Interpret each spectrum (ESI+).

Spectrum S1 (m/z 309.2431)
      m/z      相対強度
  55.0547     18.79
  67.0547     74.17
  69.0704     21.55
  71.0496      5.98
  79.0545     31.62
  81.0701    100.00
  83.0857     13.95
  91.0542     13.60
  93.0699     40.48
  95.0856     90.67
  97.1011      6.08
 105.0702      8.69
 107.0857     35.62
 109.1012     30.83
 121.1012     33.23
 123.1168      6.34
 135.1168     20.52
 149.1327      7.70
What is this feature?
Ion formula C19H33O3+; adduct and structure open. Estimated probability 1.00. Retention 666 s.
Fragment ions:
m/z 149.1327 C11H17+
m/z 135.1168 C10H15+
m/z 123.1168 C9H15+
m/z 121.1012 C9H13+
m/z 109.1012 C8H13+
m/z 107.0857 C8H11+
m/z 105.0702 C8H9+
m/z 97.1011 C7H13+
m/z 95.0856 C7H11+
m/z 93.0699 C7H9+
m/z 91.0542 C7H7+
m/z 83.0857 C6H11+
m/z 81.0701 C6H9+
m/z 79.0545 C6H7+
m/z 71.0496 C4H7O+
m/z 69.0704 C5H9+
m/z 67.0547 C5H7+
m/z 55.0547 C4H7+
Ranked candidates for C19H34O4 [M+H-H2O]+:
Avocadyne Acetate, C#CCCCCCCCCCCCC(O)CC(O)COC(C)=O: 0.11
none of these: 0.89

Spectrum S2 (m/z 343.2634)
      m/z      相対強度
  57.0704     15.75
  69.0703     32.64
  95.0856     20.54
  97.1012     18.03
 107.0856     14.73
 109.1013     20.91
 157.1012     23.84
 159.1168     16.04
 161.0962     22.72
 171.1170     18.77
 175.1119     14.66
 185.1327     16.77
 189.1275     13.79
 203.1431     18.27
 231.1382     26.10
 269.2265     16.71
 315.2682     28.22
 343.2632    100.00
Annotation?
Ion formula C23H35O2+; adduct and structure open. Estimated probability 1.00. Retention 719 s.
Fragment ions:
m/z 343.2632 C23H35O2+ (precursor)
m/z 315.2682 C22H35O+ (loss of CO)
m/z 269.2265 C20H29+ (loss of C3H6O2)
m/z 231.1382 C15H19O2+
m/z 203.1431 C14H19O+
m/z 189.1275 C13H17O+
m/z 185.1327 C14H17+
m/z 175.1119 C12H15O+
m/z 171.1170 C13H15+
m/z 161.0962 C11H13O+
m/z 159.1168 C12H15+
m/z 157.1012 C12H13+
m/z 109.1013 C8H13+
m/z 107.0856 C8H11+
m/z 97.1012 C7H13+
m/z 95.0856 C7H11+
m/z 69.0703 C5H9+
m/z 57.0704 C4H9+

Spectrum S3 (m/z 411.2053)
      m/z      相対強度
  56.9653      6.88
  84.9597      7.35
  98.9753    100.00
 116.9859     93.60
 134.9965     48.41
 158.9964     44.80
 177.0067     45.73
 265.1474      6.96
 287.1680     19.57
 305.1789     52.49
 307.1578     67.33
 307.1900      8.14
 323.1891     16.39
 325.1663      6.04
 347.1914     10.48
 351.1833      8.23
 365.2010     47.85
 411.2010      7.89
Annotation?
No annotation. Retention 691 s.

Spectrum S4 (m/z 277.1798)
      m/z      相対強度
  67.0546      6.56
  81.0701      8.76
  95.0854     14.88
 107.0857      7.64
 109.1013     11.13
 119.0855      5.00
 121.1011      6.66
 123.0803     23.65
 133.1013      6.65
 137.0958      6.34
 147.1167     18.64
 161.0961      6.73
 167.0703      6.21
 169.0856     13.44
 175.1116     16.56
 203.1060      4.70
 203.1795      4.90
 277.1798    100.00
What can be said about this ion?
Ion C17H25O3+, likely [M+H]+ of C17H24O3; structure open. Estimated probability 0.89. Retention 701 s.
Fragment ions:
m/z 277.1798 C17H25O3+ (precursor)
m/z 203.1795 C15H23+ (loss of C2H2O3)
m/z 203.1060 C13H15O2+ (loss of C4H10O)
m/z 175.1116 C12H15O+
m/z 169.0856 C9H13O3+
m/z 167.0703 C9H11O3+
m/z 161.0961 C11H13O+
m/z 147.1167 C11H15+
m/z 137.0958 C9H13O+
m/z 133.1013 C10H13+
m/z 123.0803 C8H11O+
m/z 121.1011 C9H13+
m/z 119.0855 C9H11+
m/z 109.1013 C8H13+
m/z 107.0857 C8H11+
m/z 95.0854 C7H11+
m/z 81.0701 C6H9+
m/z 67.0546 C5H7+
Ranked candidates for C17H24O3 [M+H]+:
CCC(C)C=C(C)C=C(C)c1oc(=O)c(C)c(O)c1C (in silico): 0.16
Acrepyrone A, CC=C(C)CC(C)=CC(C)c1cc(=O)c(C)c(OC)o1: 0.03
CC=C(C)C=C(C)CCc1oc(OC)c(C)c(=O)c1C: 0.03
none of these: 0.78

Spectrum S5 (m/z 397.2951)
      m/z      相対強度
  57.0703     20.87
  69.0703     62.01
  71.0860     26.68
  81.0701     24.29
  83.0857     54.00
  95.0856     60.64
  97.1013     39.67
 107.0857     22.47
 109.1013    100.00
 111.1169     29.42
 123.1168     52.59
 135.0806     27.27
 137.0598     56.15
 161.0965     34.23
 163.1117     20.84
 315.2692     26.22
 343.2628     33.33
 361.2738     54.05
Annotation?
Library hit: C(C=C(C)C=C(C)CC(CO)CC(C)CC(C)CC)(CC(C)C(=O)O)C(=O)O; C23H40O5; [M+H]+. Retention 719 s.
Fragment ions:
m/z 361.2738 C23H37O3+ (loss of 2 H2O)
m/z 343.2628 C23H35O2+ (loss of 3 H2O)
m/z 315.2692 C22H35O+ (loss of CH6O4)
m/z 163.1117 C11H15O+
m/z 161.0965 C11H13O+
m/z 137.0598 C8H9O2+
m/z 135.0806 C9H11O+
m/z 123.1168 C9H15+
m/z 111.1169 C8H15+
m/z 109.1013 C8H13+
m/z 107.0857 C8H11+
m/z 97.1013 C7H13+
m/z 95.0856 C7H11+
m/z 83.0857 C6H11+
m/z 81.0701 C6H9+
m/z 71.0860 C5H11+ (piece *CC(C)CC)
m/z 69.0703 C5H9+
m/z 57.0703 C4H9+ (piece *C(C)CC)

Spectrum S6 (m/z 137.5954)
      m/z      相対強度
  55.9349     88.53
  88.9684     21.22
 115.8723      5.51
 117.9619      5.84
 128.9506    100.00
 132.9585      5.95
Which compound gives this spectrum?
Unknown. Retention 712 s.

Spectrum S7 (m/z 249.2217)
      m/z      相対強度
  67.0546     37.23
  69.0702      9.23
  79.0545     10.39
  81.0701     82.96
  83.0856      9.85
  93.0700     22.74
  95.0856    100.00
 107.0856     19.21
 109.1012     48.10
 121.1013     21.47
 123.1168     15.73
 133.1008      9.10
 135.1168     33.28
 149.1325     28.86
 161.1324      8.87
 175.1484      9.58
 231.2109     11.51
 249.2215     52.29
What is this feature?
Ion formula C17H29O+; adduct and structure open. Estimated probability 1.00. Retention 690 s.
Fragment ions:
m/z 249.2215 C17H29O+ (precursor)
m/z 231.2109 C17H27+ (loss of H2O)
m/z 175.1484 C13H19+ (loss of C4H10O)
m/z 161.1324 C12H17+ (loss of C5H12O)
m/z 149.1325 C11H17+
m/z 135.1168 C10H15+
m/z 133.1008 C10H13+
m/z 123.1168 C9H15+
m/z 121.1013 C9H13+
m/z 109.1012 C8H13+
m/z 107.0856 C8H11+
m/z 95.0856 C7H11+
m/z 93.0700 C7H9+
m/z 83.0856 C6H11+
m/z 81.0701 C6H9+
m/z 79.0545 C6H7+
m/z 69.0702 C5H9+
m/z 67.0546 C5H7+

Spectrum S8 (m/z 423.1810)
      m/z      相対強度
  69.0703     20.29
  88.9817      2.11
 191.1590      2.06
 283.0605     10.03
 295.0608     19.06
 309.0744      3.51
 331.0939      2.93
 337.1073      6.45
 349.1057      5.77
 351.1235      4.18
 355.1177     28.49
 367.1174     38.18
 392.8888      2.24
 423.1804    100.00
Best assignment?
Ion C25H27O6+, likely [M+H]+ of C25H26O6; structure open. Likely class: Isoflavonoids. Estimated probability 0.99. Retention 685 s.
Fragment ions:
m/z 423.1804 C25H27O6+ (precursor)
m/z 367.1174 C21H19O6+ (loss of C4H8)
m/z 355.1177 C20H19O6+ (loss of C5H8)
m/z 351.1235 C21H19O5+ (loss of C4H8O)
m/z 337.1073 C20H17O5+ (loss of C5H10O)
m/z 295.0608 C17H11O5+
m/z 283.0605 C16H11O5+
m/z 69.0703 C5H9+
Ranked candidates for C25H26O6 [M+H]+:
CC(C)=CCc1cc(-c2coc3cc(O)cc(O)c3c2=O)cc2c1OC(C)(C)C(O)C2: 0.11
Lupinisoflavone G, CC(C)=CCc1cc(-c2coc3cc4c(c(O)c3c2=O)CC(C(C)(C)O)O4)ccc1O: 0.04
none of these: 0.85

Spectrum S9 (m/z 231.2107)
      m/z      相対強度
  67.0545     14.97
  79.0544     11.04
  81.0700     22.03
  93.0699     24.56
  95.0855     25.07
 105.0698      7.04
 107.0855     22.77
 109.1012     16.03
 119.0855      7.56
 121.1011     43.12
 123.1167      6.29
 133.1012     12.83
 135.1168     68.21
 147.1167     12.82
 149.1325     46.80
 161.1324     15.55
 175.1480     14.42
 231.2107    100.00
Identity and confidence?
Ion formula C17H27+; adduct and structure open. Estimated probability 1.00. Retention 694 s.
Fragment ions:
m/z 231.2107 C17H27+ (precursor)
m/z 175.1480 C13H19+ (loss of C4H8)
m/z 161.1324 C12H17+ (loss of C5H10)
m/z 149.1325 C11H17+ (loss of C6H10)
m/z 147.1167 C11H15+ (loss of C6H12)
m/z 135.1168 C10H15+ (loss of C7H12)
m/z 133.1012 C10H13+ (loss of C7H14)
m/z 123.1167 C9H15+
m/z 121.1011 C9H13+
m/z 119.0855 C9H11+
m/z 109.1012 C8H13+
m/z 107.0855 C8H11+
m/z 105.0698 C8H9+
m/z 95.0855 C7H11+
m/z 93.0699 C7H9+
m/z 81.0700 C6H9+
m/z 79.0544 C6H7+
m/z 67.0545 C5H7+

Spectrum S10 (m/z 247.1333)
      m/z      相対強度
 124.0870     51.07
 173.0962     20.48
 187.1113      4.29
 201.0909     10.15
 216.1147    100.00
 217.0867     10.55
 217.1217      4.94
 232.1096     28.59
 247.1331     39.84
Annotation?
Ion formula C15H19O3+; adduct and structure open. Estimated probability 1.00. Retention 657 s.
Fragment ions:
m/z 247.1331 C15H19O3+ (precursor)
m/z 232.1096 C14H16O3+•
m/z 217.1217 C14H17O2+ (loss of CH2O)
m/z 217.0867 C13H13O3+ (loss of C2H6)
m/z 216.1147 C14H16O2+•
m/z 201.0909 C13H13O2+ (loss of C2H6O)
m/z 187.1113 C13H15O+ (loss of C2H4O2)
m/z 173.0962 C12H13O+ (loss of C3H6O2)

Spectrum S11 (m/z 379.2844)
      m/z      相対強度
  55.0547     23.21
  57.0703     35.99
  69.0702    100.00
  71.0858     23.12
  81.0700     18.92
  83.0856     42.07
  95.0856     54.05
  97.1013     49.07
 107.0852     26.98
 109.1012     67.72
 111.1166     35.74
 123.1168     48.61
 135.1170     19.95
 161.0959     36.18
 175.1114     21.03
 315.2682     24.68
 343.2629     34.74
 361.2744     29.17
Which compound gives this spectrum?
[M+H-H2O]+, C23H40O5, CCC(C)CC(C)CC(CO)CC(C)C=C(C)C=C(CC(C)C(=O)O)C(=O)O, Radiclonic acid [level 2] The spectrum does not place double bonds or branches. Compound class: Lipids and lipid-like molecules / Prenol lipids. Retention 714 s.
Fragment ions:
m/z 361.2744 C23H37O3+ (loss of H2O)
m/z 343.2629 C23H35O2+ (loss of 2 H2O)
m/z 315.2682 C22H35O+ (loss of CH2O2 + H2O)
m/z 175.1114 C12H15O+
m/z 161.0959 C11H13O+
m/z 135.1170 C10H15+
m/z 123.1168 C9H15+
m/z 111.1166 C8H15+
m/z 109.1012 C8H13+
m/z 107.0852 C8H11+
m/z 97.1013 C7H13+
m/z 95.0856 C7H11+
m/z 83.0856 C6H11+
m/z 81.0700 C6H9+
m/z 71.0858 C5H11+
m/z 69.0702 C5H9+
m/z 57.0703 C4H9+
m/z 55.0547 C4H7+

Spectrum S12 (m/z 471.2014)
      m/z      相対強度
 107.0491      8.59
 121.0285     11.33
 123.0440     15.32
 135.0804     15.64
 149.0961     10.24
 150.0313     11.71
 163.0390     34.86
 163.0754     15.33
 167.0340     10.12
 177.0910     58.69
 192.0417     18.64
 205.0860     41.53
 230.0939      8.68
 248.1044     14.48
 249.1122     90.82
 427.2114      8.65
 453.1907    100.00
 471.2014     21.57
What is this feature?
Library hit: CCCCCc1cc2cc(O)cc(Oc3c(O)cc(O)c(C(=O)O)c3CCCCC)c2c(=O)o1; C26H30O8; [M+H]+. Class: Phenylpropanoids and polyketides / Isocoumarins and derivatives. Retention 674 s.
Fragment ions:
m/z 471.2014 C26H31O8+ (precursor)
m/z 453.1907 C26H29O7+ (loss of H2O)
m/z 427.2114 C25H31O6+ (loss of CO2)
m/z 249.1122 C14H17O4+ (piece *Oc1cc(O)cc2cc(CCCCC)oc(=O)c12)
m/z 248.1044 C14H16O4+•
m/z 205.0860 C12H13O3+
m/z 192.0417 C10H8O4+•
m/z 177.0910 C11H13O2+
m/z 167.0340 C8H7O4+
m/z 163.0754 C10H11O2+
m/z 163.0390 C9H7O3+
m/z 150.0313 C8H6O3+•
m/z 149.0961 C10H13O+
m/z 135.0804 C9H11O+
m/z 123.0440 C7H7O2+
m/z 121.0285 C7H5O2+
m/z 107.0491 C7H7O+

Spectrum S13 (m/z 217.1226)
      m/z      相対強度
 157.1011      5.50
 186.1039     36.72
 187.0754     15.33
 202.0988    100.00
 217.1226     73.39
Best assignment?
Ion formula C14H17O2+; adduct and structure open. Estimated probability 1.00. Retention 653 s.
Fragment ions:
m/z 217.1226 C14H17O2+ (precursor)
m/z 202.0988 C13H14O2+•
m/z 187.0754 C12H11O2+ (loss of C2H6)
m/z 186.1039 C13H14O+•
m/z 157.1011 C12H13+ (loss of C2H4O2)

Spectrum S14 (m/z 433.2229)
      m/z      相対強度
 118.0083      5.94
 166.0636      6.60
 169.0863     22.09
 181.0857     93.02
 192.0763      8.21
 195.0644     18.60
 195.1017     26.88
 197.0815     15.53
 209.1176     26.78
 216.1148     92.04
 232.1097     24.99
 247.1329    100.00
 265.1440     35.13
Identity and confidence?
[M+H]+ of 3,4-dimethyl-2,5-bis(3,4,5-trimethoxyphenyl)oxolane (C24H32O7); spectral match. COc1cc(C2OC(c3cc(OC)c(OC)c(OC)c3)C(C)C2C)cc(OC)c1OC. Retention 659 s.
Fragment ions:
m/z 265.1440 C15H21O4+ (piece *C1OC(c2cc(OC)c(OC)c(OC)c2)C(C)C1C)
m/z 247.1329 C15H19O3+
m/z 232.1097 C14H16O3+•
m/z 216.1148 C14H16O2+•
m/z 209.1176 C12H17O3+
m/z 197.0815 C10H13O4+
m/z 195.1017 C11H15O3+
m/z 195.0644 C10H11O4+
m/z 181.0857 C10H13O3+
m/z 169.0863 C9H13O3+ (piece *c1cc(OC)c(OC)c(OC)c1)

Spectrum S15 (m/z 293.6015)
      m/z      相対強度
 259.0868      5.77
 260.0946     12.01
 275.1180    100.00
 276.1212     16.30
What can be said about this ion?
Not annotated. Retention 677 s.

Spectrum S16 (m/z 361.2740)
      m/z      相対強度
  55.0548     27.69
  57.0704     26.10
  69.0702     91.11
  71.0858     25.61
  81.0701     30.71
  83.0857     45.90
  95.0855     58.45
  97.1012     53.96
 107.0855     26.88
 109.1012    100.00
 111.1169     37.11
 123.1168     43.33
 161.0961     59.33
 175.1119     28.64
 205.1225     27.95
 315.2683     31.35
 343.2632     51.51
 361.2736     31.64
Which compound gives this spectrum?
Ion formula C23H37O3+; adduct and structure open. Likely class: Prenol lipids. Estimated probability 1.00. Possibly an in-source product of S11. Retention 718 s.
Fragment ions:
m/z 361.2736 C23H37O3+ (precursor)
m/z 343.2632 C23H35O2+ (loss of H2O)
m/z 315.2683 C22H35O+ (loss of CH2O2)
m/z 205.1225 C13H17O2+
m/z 175.1119 C12H15O+
m/z 161.0961 C11H13O+
m/z 123.1168 C9H15+
m/z 111.1169 C8H15+
m/z 109.1012 C8H13+
m/z 107.0855 C8H11+
m/z 97.1012 C7H13+
m/z 95.0855 C7H11+
m/z 83.0857 C6H11+
m/z 81.0701 C6H9+
m/z 71.0858 C5H11+
m/z 69.0702 C5H9+
m/z 57.0704 C4H9+
m/z 55.0548 C4H7+

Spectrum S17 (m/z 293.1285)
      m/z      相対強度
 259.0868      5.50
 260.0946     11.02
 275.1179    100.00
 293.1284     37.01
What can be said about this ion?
Ion C18H17N2O2+, likely [M+H]+ of C18H16N2O2; structure open. Estimated probability 0.91. Retention 678 s.
Fragment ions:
m/z 293.1284 C18H17N2O2+ (precursor)
m/z 275.1179 C18H15N2O+ (loss of H2O)
m/z 260.0946 C17H12N2O+•
m/z 259.0868 C17H11N2O+ (loss of CH6O)
Ranked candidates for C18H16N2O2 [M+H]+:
CCC(O)c1cc(O)c2nccc3c2c1Nc1ccccc1-3 (in silico): 0.08
2-[(8-ethylquinolin-4-yl)amino]benzoic acid, CCc1cccc2c(Nc3ccccc3C(=O)O)ccnc12: 0.04
5-ethyl-3-hydroxy-3-(1H-indol-3-yl)-1H-indol-2-one, CCc1ccc2c(c1)C(O)(c1c[nH]c3ccccc13)C(=O)N2: 0.03
none of these: 0.85

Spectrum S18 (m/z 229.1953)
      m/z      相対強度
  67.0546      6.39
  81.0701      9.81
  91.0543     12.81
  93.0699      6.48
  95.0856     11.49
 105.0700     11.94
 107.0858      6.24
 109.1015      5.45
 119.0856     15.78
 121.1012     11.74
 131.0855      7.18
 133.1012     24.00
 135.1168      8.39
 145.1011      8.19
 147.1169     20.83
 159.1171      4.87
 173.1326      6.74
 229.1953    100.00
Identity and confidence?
Ion formula C17H25+; adduct and structure open. Estimated probability 0.98. Retention 643 s.
Fragment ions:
m/z 229.1953 C17H25+ (precursor)
m/z 173.1326 C13H17+ (loss of C4H8)
m/z 159.1171 C12H15+ (loss of C5H10)
m/z 147.1169 C11H15+ (loss of C6H10)
m/z 145.1011 C11H13+ (loss of C6H12)
m/z 135.1168 C10H15+ (loss of C7H10)
m/z 133.1012 C10H13+ (loss of C7H12)
m/z 131.0855 C10H11+ (loss of C7H14)
m/z 121.1012 C9H13+
m/z 119.0856 C9H11+
m/z 109.1015 C8H13+
m/z 107.0858 C8H11+
m/z 105.0700 C8H9+
m/z 95.0856 C7H11+
m/z 93.0699 C7H9+
m/z 91.0543 C7H7+
m/z 81.0701 C6H9+
m/z 67.0546 C5H7+

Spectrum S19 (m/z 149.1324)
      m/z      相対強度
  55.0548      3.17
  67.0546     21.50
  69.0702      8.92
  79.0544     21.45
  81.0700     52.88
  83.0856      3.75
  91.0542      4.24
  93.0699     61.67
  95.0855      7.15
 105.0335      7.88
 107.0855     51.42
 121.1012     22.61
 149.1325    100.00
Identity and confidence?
Ion formula C11H17+; adduct and structure open. Estimated probability 1.00. Retention 693 s.
Fragment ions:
m/z 149.1325 C11H17+ (precursor)
m/z 121.1012 C9H13+ (loss of C2H4)
m/z 107.0855 C8H11+ (loss of C3H6)
m/z 95.0855 C7H11+ (loss of C4H6)
m/z 93.0699 C7H9+ (loss of C4H8)
m/z 91.0542 C7H7+ (loss of C4H10)
m/z 83.0856 C6H11+ (loss of C5H6)
m/z 81.0700 C6H9+ (loss of C5H8)
m/z 79.0544 C6H7+ (loss of C5H10)
m/z 69.0702 C5H9+ (loss of C6H8)
m/z 67.0546 C5H7+ (loss of C6H10)
m/z 55.0548 C4H7+ (loss of C7H10)

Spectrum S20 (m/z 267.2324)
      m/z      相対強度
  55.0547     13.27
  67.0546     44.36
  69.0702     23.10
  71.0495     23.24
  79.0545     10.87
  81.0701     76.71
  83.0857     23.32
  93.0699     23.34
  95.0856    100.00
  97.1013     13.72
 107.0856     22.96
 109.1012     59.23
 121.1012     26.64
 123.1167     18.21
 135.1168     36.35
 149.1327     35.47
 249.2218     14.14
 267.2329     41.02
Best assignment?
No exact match. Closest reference: FA 18:2;O ([M+H-H2O]+ 279.2319), shifted by -12.0000 (-C). That gives C17H31O2+. The formula is firmer than the structure. Retention 690 s.
Fragment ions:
m/z 267.2329 C17H31O2+ (precursor)
m/z 249.2218 C17H29O+ (loss of H2O)
m/z 149.1327 C11H17+
m/z 135.1168 C10H15+
m/z 123.1167 C9H15+
m/z 121.1012 C9H13+
m/z 109.1012 C8H13+
m/z 107.0856 C8H11+
m/z 97.1013 C7H13+
m/z 95.0856 C7H11+
m/z 93.0699 C7H9+
m/z 83.0857 C6H11+
m/z 81.0701 C6H9+
m/z 79.0545 C6H7+
m/z 71.0495 C4H7O+
m/z 69.0702 C5H9+
m/z 67.0546 C5H7+
m/z 55.0547 C4H7+

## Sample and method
Instrument: Q Exactive
Preparation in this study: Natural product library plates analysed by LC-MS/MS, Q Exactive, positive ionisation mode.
Material: natural product library plate
Method: Q Exactive, positive mode
Dataset: NIH NPAC ACONN Natural Products - Q-Exactive - Positive
Keywords: Natural Products
